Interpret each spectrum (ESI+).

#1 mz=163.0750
[163.0753 100] [precursor]
[145.1065 2]
[106.0345 3]
[105.0330 51] [C7H5O+ (C3H6O lost)]
Best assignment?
Ion formula C10H11O2+; adduct and structure open. May be an in-source fragment. Confidence 1.00. RT = 244 s

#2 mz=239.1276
[239.1285 4] [precursor]
[205.1503 3]
[189.0409 3]
[182.0908 2]
[164.0818 17]
[164.0458 3]
[163.0740 100] [C10H11O2+ (C3H8O2 lost)]
[162.0484 3]
[141.0528 2]
[117.0977 3]
[106.0088 2]
[105.0331 16] [C7H5O+]
[98.8752 2]
What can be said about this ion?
C13H19O4+; most likely C13H18O4 as [M+H]+. No structure assigned. Likely class: Benzene and substituted derivatives. Confidence 0.98. RT = 237 s.
Ranked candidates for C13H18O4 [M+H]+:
0.30 1-(2-hydroxypropoxy)propan-2-yl benzoate, CC(O)COCC(C)OC(=O)c1ccccc1
0.12 3-(3-hydroxypropoxy)propyl benzoate, O=C(OCCCOCCCO)c1ccccc1
0.06 2-(2-hydroxypropoxy)propyl benzoate, CC(O)COC(C)COC(=O)c1ccccc1
0.06 1-(1-hydroxypropan-2-yloxy)propan-2-yl benzoate, CC(CO)OCC(C)OC(=O)c1ccccc1
0.03 2-(1-hydroxypropan-2-yloxy)propyl benzoate, CC(CO)OC(C)COC(=O)c1ccccc1
0.43 something else

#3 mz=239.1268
[164.0788 10]
[163.0746 100] [C10H11O2+ (C3H8O2 lost)]
[105.0338 21] [C7H5O+]
What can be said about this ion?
C13H19O4+; most likely C13H18O4 as [M+H]+. No structure assigned. Likely class: Benzene and substituted derivatives. Confidence 1.00. RT = 242 s.
Ranked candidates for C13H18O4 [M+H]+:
0.30 1-(2-hydroxypropoxy)propan-2-yl benzoate, CC(O)COCC(C)OC(=O)c1ccccc1
0.12 3-(3-hydroxypropoxy)propyl benzoate, O=C(OCCCOCCCO)c1ccccc1
0.06 2-(2-hydroxypropoxy)propyl benzoate, CC(O)COC(C)COC(=O)c1ccccc1
0.06 1-(1-hydroxypropan-2-yloxy)propan-2-yl benzoate, CC(CO)OCC(C)OC(=O)c1ccccc1
0.03 2-(1-hydroxypropan-2-yloxy)propyl benzoate, CC(CO)OC(C)COC(=O)c1ccccc1
0.43 something else

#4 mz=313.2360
[311.2620 7]
[297.2534 6]
[295.2318 8]
[295.1996 7]
[295.1742 6]
[293.2207 4]
[280.2456 5]
[279.2362 7]
[279.2123 6]
[277.2147 18] [C18H29O2+ (2 H2O lost)]
[252.2301 4]
[251.2432 5]
[248.1909 5]
[218.8626 4]
[215.0250 4]
[195.1428 7]
[195.0100 7]
[189.1225 11]
[189.1007 7]
[181.1438 5]
[178.9657 5]
[173.1169 21] [C9H17O3+]
[165.1322 5]
[155.1059 17] [C9H15O2+]
[153.0843 5]
[151.0763 4]
[150.0624 5]
[149.1385 6]
[149.0592 100] [C9H9O2+]
[143.0872 5] [C11H11+]
[138.1443 4]
[109.1006 6] [C8H13+]
[109.0908 5]
[105.0359 17]
[99.0446 4] [C5H7O2+]
[93.0704 5] [C7H9+]
What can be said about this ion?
Ion formula C18H33O4+; adduct and structure open. Confidence 0.92. RT = 315 s

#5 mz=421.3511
[421.3510 100] [precursor]
[393.1940 3]
[377.3257 5] [C21H45O5+ (C2H4O lost)]
[377.2972 3]
[353.1923 3]
[333.2623 3]
[316.2939 6]
[315.2851 4]
[311.2735 4]
[289.1646 4]
[275.1666 3]
[271.2621 5] [C17H35O2+]
[240.1535 5]
[240.1216 6]
[239.1491 87] [C10H23O6+]
[233.0958 3]
[221.1376 5]
[208.1349 3]
[207.0188 4]
[196.1152 3]
[195.1137 4]
[190.1151 3]
[181.1680 2]
[179.1009 3]
[177.1105 20]
[177.0685 3]
[155.1048 3]
[151.0866 3]
[147.0539 3]
[134.0950 4]
[134.0770 3]
[133.0870 36]
[127.1401 4]
[122.0706 4]
[99.1210 4]
[89.0604 11]
Which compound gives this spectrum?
Ion formula C23H49O6+; adduct and structure open. Likely class: Organooxygen compounds. May be an in-source fragment. Confidence 0.99. RT = 398 s

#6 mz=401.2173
[401.2152 4] [precursor]
[399.2671 10]
[346.1480 3]
[327.1320 5]
[319.1652 2]
[300.1461 4]
[299.1496 35] [C15H23O6+]
[299.0873 3]
[289.0833 3]
[277.0973 3]
[272.0867 13]
[271.0789 81] [C12H15O7+]
[244.1933 3]
[244.0769 3]
[243.0877 19] [C11H15O6+]
[243.0289 3]
[225.0737 7] [C11H13O5+]
[216.0273 8]
[215.0204 84] [C8H7O7+]
[214.9806 5]
[205.0359 3]
[197.0005 4]
[188.0262 9]
[187.0221 100] [C7H7O6+]
[186.9934 12]
[170.0132 6]
[169.0108 28]
[163.0766 5] [C10H11O2+]
[160.0314 3]
[159.0292 15] [C6H7O5+]
[159.0069 4]
[143.0392 2]
[142.0223 3]
[141.0158 14]
[140.9878 3]
[123.0111 10]
Which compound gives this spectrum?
C20H33O8+; most likely C20H32O8 as [M+H]+. No structure assigned. Likely class: Carboxylic acids and derivatives. Confidence 0.96. RT = 378 s

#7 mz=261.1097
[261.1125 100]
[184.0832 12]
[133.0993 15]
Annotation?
C13H18NaO4+; most likely C13H18O4 as [M+Na]+. No structure assigned. Likely class: Benzene and substituted derivatives. This ion alone may not settle the call. Confidence 0.91. RT = 351 s

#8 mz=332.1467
[316.1133 6]
[315.1216 6] [C18H19O5+ (NH3 lost)]
[249.0533 4]
[150.0669 11]
[149.0592 100] [C9H9O2+ (*CCOC(=O)c1ccccc1)]
[149.0291 10]
[105.0345 8] [C7H5O+ benzoyl]
What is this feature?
Diethylene glycol dibenzoate, O=C(OCCOCCOC(=O)c1ccccc1)c1ccccc1; C18H18O5, [M+NH4]+. No standard was run. Likely class: Benzene and substituted derivatives. Confidence 0.96. RT = 53 s.
Ranked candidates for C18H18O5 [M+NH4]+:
0.96 Diethylene glycol dibenzoate, O=C(OCCOCCOC(=O)c1ccccc1)c1ccccc1
0.04 something else

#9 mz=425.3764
[425.3781 100] [precursor]
[408.3682 7]
[407.3638 27] [C30H47+ (H2O lost)]
[407.3218 8]
[311.2693 5]
[285.2584 8] [C21H33+]
[283.2163 5]
[271.2381 13]
[257.2299 9]
[255.2026 5]
[248.2099 5]
[247.1898 5]
[245.2233 13]
[243.2003 8]
[233.1868 5]
[231.2102 18] [C17H27+]
[229.2047 5]
[217.1841 7]
[215.1852 4]
[207.1717 9]
[206.2008 6]
[205.1969 13] [C15H25+]
[203.1785 9] [C15H23+]
[201.1528 6]
[191.1789 25] [C14H23+]
[189.1647 9] [C14H21+]
[187.1235 4]
[178.1609 4]
[177.1651 7] [C13H21+]
[177.1470 5]
[175.1486 12] [C13H19+]
[161.1320 5] [C12H17+]
[137.1320 4] [C10H17+]
[135.1165 5] [C10H15+]
[109.1003 12] [C8H13+]
[95.0858 5] [C7H11+]
Best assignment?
Ion formula C30H49O+; adduct and structure open. Confidence 0.99. RT = 492 s.
Ranked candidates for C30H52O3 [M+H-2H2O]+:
0.24 Protopanaxadiol, CC(C)=CCCC(C)(O)C1CCC2(C)C1C(O)CC1C3(C)CCC(O)C(C)(C)C3CCC12C
0.76 something else

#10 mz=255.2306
[255.2313 24] [precursor]
[238.2258 28]
[238.2008 9]
[238.1615 9]
[237.2198 82] [C16H29O+ (H2O lost)]
[237.1768 13]
[237.1521 9]
[219.2106 100] [C16H27+ (2 H2O lost)]
[200.1690 11]
[199.1490 9]
[195.1808 9]
[185.1587 9]
[181.1590 24] [C12H21O+ (C4H10O lost)]
[171.1391 14] [C10H19O2+ (C6H12 lost)]
[149.1281 24]
[139.1167 12]
[137.1161 13]
[135.1248 12]
[129.0989 8]
[129.0810 12]
[128.1146 10]
[127.1081 22]
[126.8669 11]
[126.1060 8]
[125.0996 33]
[123.1131 31]
[121.0996 22] [C9H13+]
[115.0744 26] [C6H11O2+]
[113.1289 11]
[111.1167 15] [C8H15+]
[111.0729 16]
[97.0645 11] [C6H9O+]
[96.0926 9]
[95.0841 29] [C7H11+]
[87.0486 8]
[85.0942 13]
Best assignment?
Ion formula C16H31O2+; adduct and structure open. Confidence 0.97. RT = 429 s.
Ranked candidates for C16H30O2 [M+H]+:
0.09 5-hexadecanolide, CCCCCCCCCCCC1CCCC(=O)O1
0.03 5-Dodecyldihydro-2(3H)-furanone, CCCCCCCCCCCCC1CCC(=O)O1
0.88 something else

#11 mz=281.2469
[281.2461 42] [precursor]
[265.2459 6]
[264.2358 13]
[263.2383 100] [C18H31O+ (H2O lost)]
[246.2196 9]
[245.2253 55] [C18H29+ (2 H2O lost)]
[221.2076 7]
[207.1719 6]
[199.1724 6]
[197.1568 12]
[197.1268 6]
[193.1549 15]
[183.1616 6]
[183.1355 8]
[179.1812 11] [C13H23+]
[179.1460 16]
[175.1507 8]
[169.1142 6]
[167.1356 9]
[165.1268 14] [C11H17O+]
[163.1455 10]
[161.1245 10]
[151.1102 10] [C10H15O+]
[149.1334 8] [C11H17+]
[141.1257 9] [C9H17O+]
[139.1492 16] [C10H19+]
[135.1195 9]
[134.1098 8]
[133.0876 7]
[125.1285 11]
[119.0790 7]
[111.1164 32] [C8H15+]
[109.1016 10] [C8H13+]
[97.1005 31] [C7H13+]
[95.0870 16] [C7H11+]
[83.0862 5] [C6H11+]
Best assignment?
Ion formula C18H33O2+; adduct and structure open. Likely class: Fatty Acyls. Confidence 1.00. RT = 370 s

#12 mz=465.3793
[465.3781 100] [precursor]
[451.3595 3]
[450.3648 3]
[421.3543 4] [C23H49O6+ (C2H4O lost)]
[421.3205 2]
[377.3316 4]
[334.3100 2]
[333.1854 2]
[316.3011 2]
[315.2904 10] [C19H39O3+]
[285.1752 3]
[284.1786 8]
[284.1443 2]
[283.1763 75] [C12H27O7+]
[283.1131 3]
[272.2682 6]
[271.2597 19]
[265.1443 2]
[239.1530 4]
[227.2302 6]
[221.1389 9]
[195.1231 5] [C8H19O5+]
[183.2125 5] [C13H27+]
[177.1117 22]
[151.0808 2]
[133.0867 44]
[133.0617 5]
[127.1463 6]
[117.0921 2]
[113.1318 4] [C8H17+]
[111.1185 4] [C8H15+]
[99.1180 3] [C7H15+]
[97.1015 3] [C7H13+]
[90.0638 2]
[89.0611 15]
[85.1030 7] [C6H13+]
What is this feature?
C25H53O7+; most likely C25H52O7 as [M+H]+. No structure assigned. Confidence 0.96. RT = 399 s.
Ranked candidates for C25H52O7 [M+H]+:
0.34 CCCCCCCCCCCCCOCCOCCOCCOCCOCCOCCO
0.13 CC(C)CCCCCCCCCCOCCOCCOCCOCCOCCOCCO
0.53 something else

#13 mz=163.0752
[163.0753 100] [precursor]
[106.0406 6]
[105.0340 61] [C7H5O+ (C3H6O lost)]
Identity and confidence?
Ion formula C10H11O2+; adduct and structure open. May be an in-source fragment. Confidence 1.00. RT = 245 s

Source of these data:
Sample origin: Homo sapiens
MS platform: maXis
Study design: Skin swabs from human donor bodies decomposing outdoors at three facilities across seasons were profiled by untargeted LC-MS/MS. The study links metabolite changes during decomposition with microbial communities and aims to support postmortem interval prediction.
Run details: extract: 80% methanol; treatment: decomposition of donor body outdoors; method: reverse phase C18, positive ESI, maXis II; clinical group: deceased; material: skin swab
Data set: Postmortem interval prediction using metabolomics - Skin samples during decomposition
